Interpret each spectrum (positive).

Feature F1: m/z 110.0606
**+++ [above 30% of base peak]** 110.061 [C6H8NO+ (precursor)]
**++ [5-30%]** 55.055 [C4H7+ (C2HNO lost)],68.050 [C4H6N+ (C2H2O lost)],82.066 [C5H8N+ (CO lost)]
**+ [below 5%]** 62.923,65.039 [C5H5+ (CH3NO lost)],67.042,72.938,83.050 [C5H7O+ (HCN lost)],90.949,105.004
What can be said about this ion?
Composition C6H8NO+; not identified further. (p = 0.92). RT 10 s.

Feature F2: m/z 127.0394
**+++ [above 30% of base peak]** 127.039 [C6H7O3+ (precursor)]
**++ [5-30%]** 53.039 [C4H5+ (C2H2O3 lost)],55.019 [C3H3O+ (C3H4O2 lost)],57.034 [C3H5O+ (C3H2O2 lost)],71.050 [C4H7O+ (C2O2 lost)],81.034 [C5H5O+ (CH2O2 lost)],109.029 [C6H5O2+ (H2O lost)]
**+ [below 5%]** 79.055,99.045 [C5H7O2+ (CO lost)]
What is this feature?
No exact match. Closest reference: patulin, O=C1C=C2C(=CCOC2O)O1 ([M+H]+ 155.0339), shifted by -27.9949 (-CO). Formula C6H6O3, [M+H]+. The link is tentative. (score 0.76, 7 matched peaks). RT 11 s.

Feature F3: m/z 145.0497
**+++ [above 30% of base peak]** 71.050 [C4H7O+ (C2H2O3 lost)],99.045 [C5H7O2+ (CH2O2 lost)]
**++ [5-30%]** 53.040 [C4H5+ (C2H4O4 lost)],55.019 [C3H3O+ (C3H6O3 lost)],57.034 [C3H5O+ (C3H4O3 lost)],81.034 [C5H5O+ (CH2O2 + H2O lost)],127.039 [C6H7O3+ (H2O lost)],145.050 [C6H9O4+ (precursor)]
**+ [below 5%]** 115.880,138.912
Which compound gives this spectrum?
Composition C6H9O4+; not identified further. (p = 1.00). RT 16 s.

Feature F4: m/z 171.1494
**+++ [above 30% of base peak]** 55.055 [C4H7+],72.045 [C3H6NO+ (C6H13N lost)],89.072 [C3H9N2O+ (C6H10 lost)],148.977,171.149 [C9H19N2O+ (precursor)]
**++ [5-30%]** 57.034 [C3H5O+],57.071 [C4H9+],67.055 [C5H7+],69.071 [C5H9+],71.050 [C4H7O+],79.055 [C6H7+ (C3H12N2O lost)],81.071 [C6H9+ (C3H10N2O lost)],83.086 [C6H11+ (C3H8N2O lost)],89.941,93.071 [C7H9+ (C2H10N2O lost)],95.086 [C7H11+ (C2H8N2O lost)],97.008,107.086 [C8H11+ (CH8N2O lost)],107.951,125.962,130.967,148.019
What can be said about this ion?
Ion C9H19N2O+, likely [M+H]+ of C9H18N2O; structure open. (p = 0.93). RT 16 s.
Structure candidates for C9H18N2O [M+H]+, most likely first: 3-Cyclohexyl-1,1-dimethylurea, CN(C)C(=O)NC1CCCCC1 (0.37); something else (0.63)

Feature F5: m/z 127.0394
**+++ [above 30% of base peak]** 127.039 [C6H7O3+ (precursor)]
**++ [5-30%]** 53.040 [C4H5+ (C2H2O3 lost)],55.019 [C3H3O+ (C3H4O2 lost)],71.050 [C4H7O+ (C2O2 lost)],81.034 [C5H5O+ (CH2O2 lost)],99.045 [C5H7O2+ (CO lost)],109.029 [C6H5O2+ (H2O lost)]
**+ [below 5%]** 55.055 [C4H7+ (C2O3 lost)],57.034 [C3H5O+ (C3H2O2 lost)],57.903,67.055,108.935
Which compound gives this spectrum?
Composition C6H7O3+; not identified further. Likely class: Pyrans. (p = 1.00). RT 17 s.

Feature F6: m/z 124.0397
**+++ [above 30% of base peak]** 124.040 [C6H6NO2+ (precursor)]
**++ [5-30%]** 96.045 [C5H6NO+ (CO lost)],112.040
**+ [below 5%]** 68.050 [C4H6N+ (C2O2 lost)],97.008,97.065
Identity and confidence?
Composition C6H6NO2+; not identified further. (p = 0.98). RT 17 s.
Structure candidates for C6H5NO2 [M+H]+, most likely first: 5-hydroxypyridine-2-carbaldehyde, O=Cc1ccc(O)cn1 (0.07); 3-hydroxypyridine-2-carbaldehyde, O=Cc1ncccc1O (0.04); 4-oxo-1H-pyridine-2-carbaldehyde, O=Cc1cc(=O)cc[nH]1 (0.04); [1,3]dioxolo[4,5-b]pyridine, c1cnc2c(c1)OCO2 (0.04); something else (0.81)

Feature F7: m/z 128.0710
**+++ [above 30% of base peak]** 82.066 [C5H8N+ (CH2O2 lost)],128.071 [C6H10NO2+ (precursor)]
**++ [5-30%]** 54.035 [C3H4N+ (C3H6O2 lost)],55.019 [C3H3O+ (C3H7NO lost)],55.055 [C4H7+ (C2H3NO2 lost)],55.935,57.046,71.050 [C4H7O+ (C2H3NO lost)],72.053,83.050 [C5H7O+ (CH3NO lost)],83.086,100.076 [C5H10NO+ (CO lost)],110.033,110.061 [C6H8NO+ (H2O lost)],111.044 [C6H7O2+ (NH3 lost)]
Which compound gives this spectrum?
Composition C6H10NO2+; not identified further. Likely class: Carboxylic acids and derivatives. (p = 1.00). RT 18 s.

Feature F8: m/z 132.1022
**+++ [above 30% of base peak]** 86.097 [C5H12N+ (CH2O2 lost)]
**++ [5-30%]** 56.050 [C3H6N+ (C3H8O2 lost)],58.066 [C3H8N+ (C3H6O2 lost)],86.061 [C4H8NO+ (C2H6O lost)],88.022,88.110,90.904
Identity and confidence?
Ion C6H14NO2+, likely [M+H]+ of C6H13NO2; structure open. Likely class: Carboxylic acids and derivatives. (p = 0.95). RT 21 s.
Structure candidates for C6H13NO2 [M+H]+, most likely first: Leucine, CC(C)CC(N)C(=O)O (0.24); Isoleucine, CCC(C)C(N)C(=O)O (0.06); something else (0.70)

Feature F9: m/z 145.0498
**+++ [above 30% of base peak]** 71.050 [C4H7O+ (C2H2O3 lost)],99.045 [C5H7O2+ (CH2O2 lost)]
**++ [5-30%]** 53.039 [C4H5+ (C2H4O4 lost)],55.019 [C3H3O+ (C3H6O3 lost)],57.034 [C3H5O+ (C3H4O3 lost)],58.068,81.034 [C5H5O+ (CH2O2 + H2O lost)],85.029 [C4H5O2+ (C2H4O2 lost)],127.039 [C6H7O3+ (H2O lost)],145.050 [C6H9O4+ (precursor)]
**+ [below 5%]** 58.969
What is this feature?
Composition C6H9O4+; not identified further. (p = 1.00). RT 22 s.

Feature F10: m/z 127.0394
**+++ [above 30% of base peak]** 55.019 [C3H3O+ (C3H4O2 lost)],127.039 [C6H7O3+ (precursor)]
**++ [5-30%]** 53.039 [C4H5+ (C2H2O3 lost)],57.034 [C3H5O+ (C3H2O2 lost)],71.050 [C4H7O+ (C2O2 lost)],81.034 [C5H5O+ (CH2O2 lost)],81.070,99.045 [C5H7O2+ (CO lost)],109.029 [C6H5O2+ (H2O lost)]
What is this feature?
Composition C6H7O3+; not identified further. Likely class: Pyrans. (p = 1.00). RT 23 s.

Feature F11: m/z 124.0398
**+++ [above 30% of base peak]** 112.040,124.040 [C6H6NO2+ (precursor)]
**++ [5-30%]** 96.045 [C5H6NO+ (CO lost)]
**+ [below 5%]** 68.050 [C4H6N+ (C2O2 lost)],68.924,80.050 [C5H6N+ (CO2 lost)]
What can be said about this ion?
Composition C6H6NO2+; not identified further. (p = 0.98). RT 24 s.
Structure candidates for C6H5NO2 [M+H]+, most likely first: 5-hydroxypyridine-2-carbaldehyde, O=Cc1ccc(O)cn1 (0.07); 3-hydroxypyridine-2-carbaldehyde, O=Cc1ncccc1O (0.04); 4-oxo-1H-pyridine-2-carbaldehyde, O=Cc1cc(=O)cc[nH]1 (0.04); [1,3]dioxolo[4,5-b]pyridine, c1cnc2c(c1)OCO2 (0.04); something else (0.81)

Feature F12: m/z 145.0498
**+++ [above 30% of base peak]** 71.050 [C4H7O+ (C2H2O3 lost)],99.045 [C5H7O2+ (CH2O2 lost)]
**++ [5-30%]** 53.039 [C4H5+ (C2H4O4 lost)],55.019 [C3H3O+ (C3H6O3 lost)],81.034 [C5H5O+ (CH2O2 + H2O lost)],85.029 [C4H5O2+ (C2H4O2 lost)],127.039 [C6H7O3+ (H2O lost)],145.050 [C6H9O4+ (precursor)]
**+ [below 5%]** 60.002
Which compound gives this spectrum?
Composition C6H9O4+; not identified further. (p = 1.00). RT 27 s.

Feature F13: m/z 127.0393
**+++ [above 30% of base peak]** 127.039 [C6H7O3+ (precursor)]
**++ [5-30%]** 53.040 [C4H5+ (C2H2O3 lost)],55.019 [C3H3O+ (C3H4O2 lost)],71.050 [C4H7O+ (C2O2 lost)],81.034 [C5H5O+ (CH2O2 lost)],99.044 [C5H7O2+ (CO lost)],109.029 [C6H5O2+ (H2O lost)]
**+ [below 5%]** 57.034 [C3H5O+ (C3H2O2 lost)],59.000,81.071,95.129
Identity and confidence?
Composition C6H7O3+; not identified further. Likely class: Pyrans. (p = 1.00). RT 28 s.

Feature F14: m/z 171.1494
**+++ [above 30% of base peak]** 55.055 [C4H7+],72.045 [C3H6NO+ (C6H13N lost)],89.072 [C3H9N2O+ (C6H10 lost)],148.977,171.149 [C9H19N2O+ (precursor)]
**++ [5-30%]** 57.034 [C3H5O+],57.071 [C4H9+],67.055 [C5H7+],69.070 [C5H9+],71.930,79.055 [C6H7+ (C3H12N2O lost)],83.086 [C6H11+ (C3H8N2O lost)],89.940,93.071 [C7H9+ (C2H10N2O lost)],97.008,97.065 [C6H9O+ (C3H10N2 lost)],107.086 [C8H11+ (CH8N2O lost)],107.951,120.024,125.961,130.967,148.018
Which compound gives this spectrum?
Ion C9H19N2O+, likely [M+H]+ of C9H18N2O; structure open. (p = 0.94). RT 29 s.
Structure candidates for C9H18N2O [M+H]+, most likely first: 3-Cyclohexyl-1,1-dimethylurea, CN(C)C(=O)NC1CCCCC1 (0.37); something else (0.63)

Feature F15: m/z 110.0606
**+++ [above 30% of base peak]** 110.060 [C6H8NO+ (precursor)]
**++ [5-30%]** 82.066 [C5H8N+ (CO lost)]
**+ [below 5%]** 55.055 [C4H7+ (C2HNO lost)],67.042,68.050 [C4H6N+ (C2H2O lost)],83.050 [C5H7O+ (HCN lost)],90.948
Identity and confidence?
Composition C6H8NO+; not identified further. (p = 0.92). RT 30 s.

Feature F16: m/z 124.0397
**+++ [above 30% of base peak]** 124.040 [C6H6NO2+ (precursor)]
**++ [5-30%]** 96.045 [C5H6NO+ (CO lost)],112.040
**+ [below 5%]** 68.050 [C4H6N+ (C2O2 lost)],96.053
Which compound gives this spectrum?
Composition C6H6NO2+; not identified further. (p = 0.98). RT 31 s.
Structure candidates for C6H5NO2 [M+H]+, most likely first: 5-hydroxypyridine-2-carbaldehyde, O=Cc1ccc(O)cn1 (0.07); 3-hydroxypyridine-2-carbaldehyde, O=Cc1ncccc1O (0.04); 4-oxo-1H-pyridine-2-carbaldehyde, O=Cc1cc(=O)cc[nH]1 (0.04); [1,3]dioxolo[4,5-b]pyridine, c1cnc2c(c1)OCO2 (0.04); something else (0.81)

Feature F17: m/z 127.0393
**+++ [above 30% of base peak]** 127.039 [C6H7O3+ (precursor)]
**++ [5-30%]** 53.039 [C4H5+ (C2H2O3 lost)],55.019 [C3H3O+ (C3H4O2 lost)],57.034 [C3H5O+ (C3H2O2 lost)],71.050 [C4H7O+ (C2O2 lost)],81.034 [C5H5O+ (CH2O2 lost)],81.070,99.045 [C5H7O2+ (CO lost)],109.029 [C6H5O2+ (H2O lost)]
**+ [below 5%]** 69.102,109.048
What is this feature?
Composition C6H7O3+; not identified further. Likely class: Pyrans. (p = 1.00). RT 34 s.

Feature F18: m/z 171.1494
**+++ [above 30% of base peak]** 55.055 [C4H7+],72.045 [C3H6NO+ (C6H13N lost)],89.072 [C3H9N2O+ (C6H10 lost)],148.977,171.149 [C9H19N2O+ (precursor)]
**++ [5-30%]** 57.071 [C4H9+],67.055 [C5H7+],69.071 [C5H9+],71.050 [C4H7O+],71.930,79.055 [C6H7+ (C3H12N2O lost)],83.086 [C6H11+ (C3H8N2O lost)],89.940,97.008,97.065 [C6H9O+ (C3H10N2 lost)],107.086 [C8H11+ (CH8N2O lost)],107.951,125.060,125.961,130.009,130.967,148.019
Annotation?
Ion C9H19N2O+, likely [M+H]+ of C9H18N2O; structure open. (p = 0.93). RT 36 s.
Structure candidates for C9H18N2O [M+H]+, most likely first: 3-Cyclohexyl-1,1-dimethylurea, CN(C)C(=O)NC1CCCCC1 (0.37); something else (0.63)

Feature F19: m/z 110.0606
**+++ [above 30% of base peak]** 110.060 [C6H8NO+ (precursor)]
**++ [5-30%]** 68.050 [C4H6N+ (C2H2O lost)],82.066 [C5H8N+ (CO lost)]
**+ [below 5%]** 53.985,55.055 [C4H7+ (C2HNO lost)],65.039 [C5H5+ (CH3NO lost)],67.042,68.961,72.938,83.050 [C5H7O+ (HCN lost)]
What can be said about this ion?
Composition C6H8NO+; not identified further. (p = 0.91). RT 36 s.

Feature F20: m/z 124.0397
**+++ [above 30% of base peak]** 112.040,124.040 [C6H6NO2+ (precursor)]
**++ [5-30%]** 96.045 [C5H6NO+ (CO lost)]
**+ [below 5%]** 51.909,68.050 [C4H6N+ (C2O2 lost)]
Annotation?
Composition C6H6NO2+; not identified further. (p = 0.98). RT 37 s.
Structure candidates for C6H5NO2 [M+H]+, most likely first: 5-hydroxypyridine-2-carbaldehyde, O=Cc1ccc(O)cn1 (0.07); 3-hydroxypyridine-2-carbaldehyde, O=Cc1ncccc1O (0.04); 4-oxo-1H-pyridine-2-carbaldehyde, O=Cc1cc(=O)cc[nH]1 (0.04); [1,3]dioxolo[4,5-b]pyridine, c1cnc2c(c1)OCO2 (0.04); something else (0.81)

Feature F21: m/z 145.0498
**+++ [above 30% of base peak]** 71.050 [C4H7O+ (C2H2O3 lost)],99.045 [C5H7O2+ (CH2O2 lost)]
**++ [5-30%]** 53.039 [C4H5+ (C2H4O4 lost)],57.034 [C3H5O+ (C3H4O3 lost)],81.034 [C5H5O+ (CH2O2 + H2O lost)],127.039 [C6H7O3+ (H2O lost)],129.856,145.050 [C6H9O4+ (precursor)]
What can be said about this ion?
Composition C6H9O4+; not identified further. (p = 1.00). RT 38 s.

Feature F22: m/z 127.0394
**+++ [above 30% of base peak]** 127.039 [C6H7O3+ (precursor)]
**++ [5-30%]** 53.040 [C4H5+ (C2H2O3 lost)],55.019 [C3H3O+ (C3H4O2 lost)],57.035 [C3H5O+ (C3H2O2 lost)],71.050 [C4H7O+ (C2O2 lost)],81.034 [C5H5O+ (CH2O2 lost)],99.045 [C5H7O2+ (CO lost)],109.029 [C6H5O2+ (H2O lost)]
**+ [below 5%]** 55.016,55.055 [C4H7+ (C2O3 lost)],79.055,89.976,101.865,117.904
What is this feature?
Composition C6H7O3+; not identified further. Likely class: Pyrans. (p = 1.00). RT 39 s.

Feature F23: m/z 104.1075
**+++ [above 30% of base peak]** 58.066 [C3H8N+ (C2H6O lost)],104.108 [C5H14NO+ (precursor)]
**++ [5-30%]** 60.082 [C3H10N+ (C2H4O lost)]
Identity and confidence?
Composition C5H14NO+; not identified further. Likely class: Organonitrogen compounds. May be an in-source fragment. (p = 1.00). RT 50 s.

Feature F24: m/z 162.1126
**+++ [above 30% of base peak]** 60.082 [C3H10N+],162.113 [C7H16NO3+ (precursor)]
**++ [5-30%]** 85.029 [C4H5O2+ (C3H11NO lost)],102.092 [C5H12NO+ (C2H4O2 lost)],103.040 [C4H7O3+ (C3H9N lost)]
**+ [below 5%]** 57.034 [C3H5O+],102.098,131.132,153.014
Best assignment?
Composition C7H16NO3+; not identified further. Likely class: Organonitrogen compounds. (p = 1.00). RT 50 s.

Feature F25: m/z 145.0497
**+++ [above 30% of base peak]** 71.050 [C4H7O+ (C2H2O3 lost)],99.045 [C5H7O2+ (CH2O2 lost)]
**++ [5-30%]** 53.039 [C4H5+ (C2H4O4 lost)],55.019 [C3H3O+ (C3H6O3 lost)],57.034 [C3H5O+ (C3H4O3 lost)],58.066,69.102,81.034 [C5H5O+ (CH2O2 + H2O lost)],85.029 [C4H5O2+ (C2H4O2 lost)],127.039 [C6H7O3+ (H2O lost)],145.050 [C6H9O4+ (precursor)]
What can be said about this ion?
Composition C6H9O4+; not identified further. (p = 1.00). RT 51 s.

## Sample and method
Species: Mus musculus
Mass spectrometer: Q Exactive
Preparation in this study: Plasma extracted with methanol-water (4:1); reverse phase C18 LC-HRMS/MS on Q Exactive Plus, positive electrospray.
This injection: health: healthy; treatment: control diet; material: blood plasma; strain: C57Bl/6j; extract: methanol-water (4:1); method: C18 positive, Q Exactive Plus
Data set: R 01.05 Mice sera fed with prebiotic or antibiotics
Keywords: C57Bl/6, Mice, plasma
MassIVE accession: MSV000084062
